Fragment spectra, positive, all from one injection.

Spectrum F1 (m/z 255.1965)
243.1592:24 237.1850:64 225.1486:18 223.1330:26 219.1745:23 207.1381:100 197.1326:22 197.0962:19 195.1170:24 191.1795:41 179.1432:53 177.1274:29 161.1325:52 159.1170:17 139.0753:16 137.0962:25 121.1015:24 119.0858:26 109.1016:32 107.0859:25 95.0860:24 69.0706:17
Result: Ion formula C15H27O3+; adduct and structure open. RT 543 s.
Fragment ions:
  237.1850 = C15H25O2+
  225.1486 = C13H21O3+
  219.1745 = C15H23O+
  207.1381 = C13H19O2+
  191.1795 = C14H23+
  179.1432 = C12H19O+
  177.1274 = C12H17O+
  161.1325 = C12H17+
  159.1170 = C12H15+
  139.0753 = C8H11O2+
  137.0962 = C9H13O+
  121.1015 = C9H13+
  119.0858 = C9H11+
  109.1016 = C8H13+
  107.0859 = C8H11+
  95.0860 = C7H11+
  69.0706 = C5H9+

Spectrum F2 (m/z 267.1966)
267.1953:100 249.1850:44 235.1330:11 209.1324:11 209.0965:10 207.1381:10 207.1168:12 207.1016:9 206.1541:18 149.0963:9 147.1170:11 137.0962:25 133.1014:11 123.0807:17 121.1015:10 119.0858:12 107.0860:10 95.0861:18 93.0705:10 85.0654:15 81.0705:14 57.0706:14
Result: Ion formula C16H27O3+; adduct and structure open. RT 543 s.
Fragment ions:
  267.1953 = precursor
  249.1850 = C16H25O2+
  207.1381 = C13H19O2+
  149.0963 = C10H13O+
  147.1170 = C11H15+
  137.0962 = C9H13O+
  133.1014 = C10H13+
  123.0807 = C8H11O+
  121.1015 = C9H13+
  119.0858 = C9H11+
  107.0860 = C8H11+
  95.0861 = C7H11+
  93.0705 = C7H9+
  85.0654 = C5H9O+
  81.0705 = C6H9+
  57.0706 = C4H9+

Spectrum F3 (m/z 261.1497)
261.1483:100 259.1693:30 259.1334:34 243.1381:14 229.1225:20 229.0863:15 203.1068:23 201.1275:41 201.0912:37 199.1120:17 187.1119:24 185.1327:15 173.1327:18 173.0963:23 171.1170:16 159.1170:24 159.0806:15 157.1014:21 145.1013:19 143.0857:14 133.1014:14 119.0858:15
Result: Ion formula C16H21O3+; adduct and structure open. RT 545 s.
Fragment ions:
  261.1483 = precursor
  243.1381 = C16H19O2+
  229.1225 = C15H17O2+
  203.1068 = C13H15O2+
  201.1275 = C14H17O+
  201.0912 = C13H13O2+
  199.1120 = C14H15O+
  187.1119 = C13H15O+
  185.1327 = C14H17+
  173.1327 = C13H17+
  173.0963 = C12H13O+
  171.1170 = C13H15+
  159.1170 = C12H15+
  159.0806 = C11H11O+
  157.1014 = C12H13+
  145.1013 = C11H13+
  143.0857 = C11H11+
  133.1014 = C10H13+
  119.0858 = C9H11+

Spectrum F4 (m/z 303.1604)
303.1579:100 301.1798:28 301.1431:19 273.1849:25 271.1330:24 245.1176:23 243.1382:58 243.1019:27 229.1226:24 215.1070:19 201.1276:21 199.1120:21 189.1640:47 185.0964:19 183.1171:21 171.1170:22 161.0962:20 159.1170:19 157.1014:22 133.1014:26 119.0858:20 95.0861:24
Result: Ion formula C18H23O4+; adduct and structure open. RT 547 s.
Fragment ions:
  303.1579 = precursor
  271.1330 = C17H19O3+
  245.1176 = C15H17O3+
  243.1382 = C16H19O2+
  243.1019 = C15H15O3+
  229.1226 = C15H17O2+
  215.1070 = C14H15O2+
  201.1276 = C14H17O+
  199.1120 = C14H15O+
  189.1640 = C14H21+
  185.0964 = C13H13O+
  183.1171 = C14H15+
  171.1170 = C13H15+
  161.0962 = C11H13O+
  159.1170 = C12H15+
  157.1014 = C12H13+
  133.1014 = C10H13+
  119.0858 = C9H11+
  95.0861 = C7H11+

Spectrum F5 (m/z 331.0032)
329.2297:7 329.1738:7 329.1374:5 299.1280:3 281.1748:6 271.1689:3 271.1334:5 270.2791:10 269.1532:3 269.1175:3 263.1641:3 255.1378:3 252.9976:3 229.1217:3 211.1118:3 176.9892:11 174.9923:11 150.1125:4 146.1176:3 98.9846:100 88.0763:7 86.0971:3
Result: Unassigned. RT 548 s.

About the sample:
Listed for the study as a whole: Synechococcus, environmental samples
MS platform: Q Exactive HF-X
Preparation in this study: Solid-phase extracted (PPL) marine DOM samples; LC-MS/MS on Q Exactive HF-X, positive ionisation, MS2 acquisition.
Method: positive mode, MS2, Q Exactive HF-X
Title: DOM Interlab-LCMS 2021 - lab 18
Keywords: DOM, Interlab LCMS
Repository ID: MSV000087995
